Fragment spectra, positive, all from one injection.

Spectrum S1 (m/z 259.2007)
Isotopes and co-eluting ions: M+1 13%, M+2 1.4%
up to 5%: 44.0513 69.0725
5 to 25%: 120.0823 [C8H10N+] 146.1206
over 25%: 86.0985 [C5H12N+]
Call: Ion C13H27N2O3+, likely [M+H]+ of C13H26N2O3; structure open. Estimated probability 0.99. It comes off at 0.6 min.

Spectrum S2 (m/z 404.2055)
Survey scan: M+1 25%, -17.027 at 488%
up to 5%: 83.0513 85.0313 93.0707 [C7H9+] 111.0458 [C6H7O2+]
5 to 25%: 69.0351 [C4H5O+] 129.0553 [C6H9O3+] 147.0665 [C6H11O4+]
over 25%: 105.0717 [C8H9+] 121.0668 [C8H9O+]
Call: Ion C22H30NO6+, likely [M+NH4]+ of C22H26O6; structure open. Estimated probability 0.98. It comes off at 0.6 min.
Possible structures for C22H26O6 [M+NH4]+ (probability): Cc1ccc(C2OC3COC(c4ccc(C)cc4)OC3C(C(O)CO)O2)cc1, p=47%; Cc1ccc(C2OCC(C(O)C(O)C3COC(c4ccc(C)cc4)O3)O2)cc1, p=9%; Cc1ccccc1C1OC2COC(c3ccccc3C)OC2C(C(O)CO)O1, p=4%; Cc1ccc(C2OCC(C3OC(c4ccc(C)cc4)OC3C(O)CO)O2)cc1, p=3%; none of these, p=37%

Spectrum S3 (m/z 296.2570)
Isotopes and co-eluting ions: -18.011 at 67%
5 to 25%: 93.0694 [C7H9+] 121.1024 [C9H13+]
over 25%: 57.0721 67.0565 69.0725 81.0706 [C6H9+] 95.0866 [C7H11+] 109.1026 [C8H13+] 135.1195 [C10H15+] 256.2605
Call: Composition C18H34NO2+; not identified further. Estimated probability 1.00. It comes off at 0.6 min.

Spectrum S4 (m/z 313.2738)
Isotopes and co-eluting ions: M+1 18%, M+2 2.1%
5 to 25%: 55.0571 313.2719
over 25%: 57.0731 67.0563 [C5H7+] 69.0724 71.0875 [C5H11+] 81.0717 [C6H9+] 83.0883 95.0878 [C7H11+] 109.1039
Call: Composition C19H37O3+; not identified further. Possibly formed in the source. Estimated probability 1.00. It comes off at 0.6 min.

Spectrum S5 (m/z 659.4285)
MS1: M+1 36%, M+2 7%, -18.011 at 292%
5 to 25%: 127.1135 [C8H15O+] 147.0836 149.0947 157.1028 [C12H13+] 411.2604 [C26H35O4+] 567.3636 581.3905 [C36H53O6+ loss of C6H6] 641.4119
over 25%: 109.1026 [C8H13+] 551.2556
Call: [M+H]+ of C42H58O6: Fucoxanthin, CC(=O)OC1CC(C)(C)C(=C=CC(C)=CC=CC(C)=CC=CC=C(C)C=CC=C(C)C(=O)CC23OC2(C)CC(O)CC3(C)C)C(C)(O)C1, or an isomer much like it. Estimated probability 0.98. It comes off at 0.6 min.
Possible structures for C42H58O6 [M+H]+ (probability): Fucoxanthin, CC(=O)OC1CC(C)(C)C(=C=CC(C)=CC=CC(C)=CC=CC=C(C)C=CC=C(C)C(=O)CC23OC2(C)CC(O)CC3(C)C)C(C)(O)C1, p=12%; none of these, p=88%

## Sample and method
Sample origin: Haliotis discus hannai
Mass spectrometer: ABI Sciex 5600 TripleTOF
Acclimation: 30 °C for 62 days
Material: hepatopancreas
Method: positive ion mode, HILIC
Treatment: 31 °C acute heat for 3 hours
Sample metadata: heat exposure: group H exposure to 31°C for 3hours; chromatography: HILIC; Acquity UPLC BEH Amide (100 x 2.1mm, 1.7µm)
Project: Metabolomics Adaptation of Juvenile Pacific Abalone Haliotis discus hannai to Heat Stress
